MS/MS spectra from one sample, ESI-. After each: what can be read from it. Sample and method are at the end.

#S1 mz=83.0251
40.0069, 7; 40.0193, 8 [C2H2N-]; 41.0146, 42; 41.9987, 10 [CNO-]; 68.0015, 7 [C2N2O-•]; 83.0253, 100 [precursor]
Interpretation: Ion C3H3N2O-, likely [M-H]- of C3H4N2O; structure open. (p = 0.98). Retention time: 135 s. Collision energy 77.
Candidates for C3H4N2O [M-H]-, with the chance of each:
  N-cyanoacetamide, CC(=O)NC#N: 25%
  not listed: 75%

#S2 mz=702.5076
78.9591, 11 [O3P-]; 140.0119, 5 [C2H7NO4P-]; 196.0381, 3; 255.2331, 35 [C16H31O2-]; 267.2331, 100 [C17H31O2-]; 452.2784, 2
Interpretation: Lipid: PE 16:0_17:1 (C38H74NO8P, [M-H]-). Retention time: 136 s. Collision energy 77.

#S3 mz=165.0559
72.9935, 34 [C2HO3-]; 78.9863, 51; 79.9577, 29; 82.0412, 23; 147.0458, 100 [C9H7O2-]; 165.0560, 49 [precursor]
Interpretation: The ion is C9H9O3-. (p = 1.00). Retention time: 136 s. Collision energy 77.

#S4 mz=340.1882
116.0717, 100 [C5H10NO2-]; 130.0876, 51 [C6H12NO2-]; 180.1028, 19 [C10H14NO2-]; 185.1669, 16 [C10H21N2O-]; 223.1091, 38 [C11H15N2O3-]; 296.1978, 33 [C15H26N3O3-]; 340.1892, 29 [precursor]
Interpretation: The ion is C16H26N3O5-. (p = 0.99). Retention time: 136 s. Collision energy 77.

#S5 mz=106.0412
41.0146, 100; 64.0067, 2; 64.0193, 9 [C4H2N-]; 65.0146, 14 [C3HN2-]; 106.0412, 94 [precursor]
Interpretation: The ion is C5H4N3-. May be an in-source fragment. (p = 1.00). Retention time: 137 s. Collision energy 77.

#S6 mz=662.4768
78.9593, 14 [O3P-]; 93.0073, 2; 140.0123, 5 [C2H7NO4P-]; 177.0874, 3; 196.0394, 4; 227.2017, 100 [C14H27O2-]; 241.2165, 3; 255.2332, 37 [C16H31O2-]; 292.2082, 3; 350.0522, 3; 457.3485, 3
Interpretation: Head-group and chain ions give phosphatidylethanolamine: PE 14:0_16:0, C35H70NO8P, [M-H]-. The spectrum gives chain length, not branching or attachment site. Retention time: 137 s. Collision energy 77.

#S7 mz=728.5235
78.9590, 17 [O3P-]; 140.0121, 7 [C2H7NO4P-]; 196.0384, 4 [C5H11NO5P-]; 253.2175, 4 [C16H29O2-]; 267.1960, 2; 267.2331, 100 [C17H31O2-]; 281.2485, 37 [C18H33O2-]; 295.2649, 3
Interpretation: [M-H]- of PE 17:1_18:1, C40H76NO8P (rule-based lipid annotation). Retention time: 137 s. Collision energy 77.

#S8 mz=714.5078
78.9592, 23 [O3P-]; 140.0116, 11 [C2H7NO4P-]; 196.0374, 6 [C5H11NO5P-]; 253.2175, 100 [C16H29O2-]; 267.2332, 57 [C17H31O2-]; 281.2491, 44 [C18H33O2-]; 410.3824, 3; 598.7537, 4; 711.8892, 4
Interpretation: Level 3: PE 34:2 | C39H74NO8P | [M-H]-. Only the total of carbons and double bonds is known. Retention time: 137 s. Collision energy 77.

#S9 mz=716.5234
78.9591, 13 [O3P-]; 140.0119, 5 [C2H7NO4P-]; 196.0379, 4; 253.2173, 4; 255.2331, 38 [C16H31O2-]; 267.2329, 5 [C17H31O2-]; 281.2487, 100 [C18H33O2-]; 452.2799, 2
Interpretation: Level 3: PE 16:0_18:1 | C39H76NO8P | [M-H]-. Retention time: 138 s. Collision energy 77.

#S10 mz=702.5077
78.9591, 12 [O3P-]; 140.0121, 4; 196.0385, 2; 255.2331, 33 [C16H31O2-]; 267.2331, 100 [C17H31O2-]; 452.2801, 2
Interpretation: Level 3: PE 16:0_17:1 | C38H74NO8P | [M-H]-. Chain lengths come from the fragments; sn-positions and double-bond positions are open. Retention time: 139 s. Collision energy 77.

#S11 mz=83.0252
40.0067, 12; 40.0193, 6 [C2H2N-]; 41.0146, 44; 41.9986, 7 [CNO-]; 68.0018, 8 [C2N2O-•]; 83.0253, 100 [precursor]
Interpretation: Ion C3H3N2O-, likely [M-H]- of C3H4N2O; structure open. (p = 0.97). Retention time: 139 s. Collision energy 77.
Candidates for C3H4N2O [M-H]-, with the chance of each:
  N-cyanoacetamide, CC(=O)NC#N: 43%
  not listed: 57%

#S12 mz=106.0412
41.0146, 69; 64.0194, 13 [C4H2N-]; 65.0147, 12 [C3HN2-]; 106.0414, 100 [precursor]
Interpretation: The ion is C5H4N3-. May be an in-source fragment. (p = 1.00). Retention time: 140 s. Collision energy 77.

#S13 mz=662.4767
78.9594, 13 [O3P-]; 140.0119, 7 [C2H7NO4P-]; 227.2018, 100 [C14H27O2-]; 227.2299, 6; 255.2331, 38 [C16H31O2-]; 594.0175, 3
Interpretation: Fragments are those of a phosphatidylethanolamine. Mass fits PE 14:0_16:0, C35H70NO8P, as [M-H]-. The spectrum gives chain length, not branching or attachment site. Retention time: 140 s. Collision energy 77.

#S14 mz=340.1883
82.0299, 14 [C4H4NO-]; 116.0719, 100 [C5H10NO2-]; 116.9217, 13; 130.0876, 27 [C6H12NO2-]; 164.9388, 14; 180.1021, 16; 223.1091, 32 [C11H15N2O3-]; 296.1991, 35 [C15H26N3O3-]; 333.1697, 16; 340.1924, 42
Interpretation: The ion is C16H26N3O5-. (p = 0.99). Retention time: 141 s. Collision energy 77.

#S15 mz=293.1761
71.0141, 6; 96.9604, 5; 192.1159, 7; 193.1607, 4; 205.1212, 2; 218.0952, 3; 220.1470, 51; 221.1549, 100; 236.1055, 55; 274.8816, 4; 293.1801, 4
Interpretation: No confident match or formula. Retention time: 141 s. Collision energy 77.

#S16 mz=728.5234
78.9590, 15 [O3P-]; 140.0118, 6 [C2H7NO4P-]; 196.0386, 3; 253.2178, 6 [C16H29O2-]; 267.1959, 3; 267.2330, 100 [C17H31O2-]; 281.2487, 40 [C18H33O2-]; 295.2636, 4 [C19H35O2-]; 478.2947, 3
Interpretation: Head-group and chain ions give phosphatidylethanolamine: PE 17:1_18:1, C40H76NO8P, [M-H]-. Retention time: 141 s. Collision energy 77.

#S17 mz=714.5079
78.9591, 25 [O3P-]; 140.0119, 5 [C2H7NO4P-]; 205.0714, 4; 249.9574, 4; 253.2177, 100 [C16H29O2-]; 267.2333, 61 [C17H31O2-]; 267.2669, 6; 281.2485, 48 [C18H33O2-]; 344.9255, 4; 467.5080, 4; 677.1579, 4
Interpretation: Lipid: PE 34:2 (C39H74NO8P, [M-H]-). Sum composition; the individual chains are not resolved. Retention time: 141 s. Collision energy 77.

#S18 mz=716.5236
78.9591, 13 [O3P-]; 140.0121, 6 [C2H7NO4P-]; 196.0382, 3; 253.2171, 4 [C16H29O2-]; 255.2330, 39 [C16H31O2-]; 267.2333, 7 [C17H31O2-]; 269.2474, 3; 281.2486, 100 [C18H33O2-]
Interpretation: [M-H]- of PE 16:0_18:1, C39H76NO8P (rule-based lipid annotation). Chain lengths come from the fragments; sn-positions and double-bond positions are open. Retention time: 142 s. Collision energy 77.

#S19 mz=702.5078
78.9591, 16 [O3P-]; 140.0117, 5 [C2H7NO4P-]; 196.0388, 3; 255.2332, 36 [C16H31O2-]; 267.2332, 100 [C17H31O2-]; 452.2784, 3
Interpretation: phosphatidylethanolamine; PE 16:0_17:1; C38H74NO8P; [M-H]-. Retention time: 142 s. Collision energy 77.

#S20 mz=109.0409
41.9988, 25 [CNO-]; 51.0556, 16; 58.0300, 16; 67.0303, 100 [C3H3N2-]; 70.9093, 17; 82.0301, 28 [C4H4NO-]; 109.0411, 87 [precursor]
Interpretation: The ion is C5H5N2O-. (p = 1.00). Retention time: 142 s. Collision energy 77.

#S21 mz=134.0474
65.0145, 4 [C3HN2-]; 79.9570, 2; 80.9653, 9; 81.0460, 2; 92.0256, 4 [C4H2N3-]; 107.0365, 14 [C4H3N4-]; 134.0474, 100 [precursor]
Interpretation: The ion is C5H4N5-. May be an in-source fragment. (p = 1.00). Retention time: 143 s. Collision energy 77.

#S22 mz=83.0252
40.0068, 11; 40.0193, 6 [C2H2N-]; 41.0146, 43; 41.9986, 10 [CNO-]; 68.0018, 8 [C2N2O-•]; 83.0253, 100 [precursor]
Interpretation: Ion C3H3N2O-, likely [M-H]- of C3H4N2O; structure open. (p = 0.97). Retention time: 143 s. Collision energy 77.
Candidates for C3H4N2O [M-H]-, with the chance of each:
  N-cyanoacetamide, CC(=O)NC#N: 43%
  not listed: 57%

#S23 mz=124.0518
41.0146, 100; 68.0126, 43; 82.0299, 53 [C4H4NO-]; 82.0410, 72 [C3H4N3-]; 124.0521, 61 [precursor]
Interpretation: The ion is C5H6N3O-. (p = 1.00). Retention time: 143 s. Collision energy 77.

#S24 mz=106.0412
41.0146, 32; 64.0193, 4 [C4H2N-]; 65.0147, 8 [C3HN2-]; 106.0413, 100 [precursor]
Interpretation: The ion is C5H4N3-. May be an in-source fragment. (p = 1.00). Retention time: 144 s. Collision energy 77.

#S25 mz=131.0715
69.0349, 7 [C4H5O-]; 85.0660, 100 [C5H9O-]; 99.0085, 5; 131.0716, 78 [precursor]
Interpretation: The ion is C6H11O3-. Likely class: Fatty Acyls. (p = 1.00). Retention time: 144 s. Collision energy 77.

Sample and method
Sample origin: Escherichia coli
Instrument: Thermo Orbitrap Exploris 240
Sample: time: 4 h; material: bacterial cell pellet; treatment: untreated growth control; strain: clinical isolate
Dataset: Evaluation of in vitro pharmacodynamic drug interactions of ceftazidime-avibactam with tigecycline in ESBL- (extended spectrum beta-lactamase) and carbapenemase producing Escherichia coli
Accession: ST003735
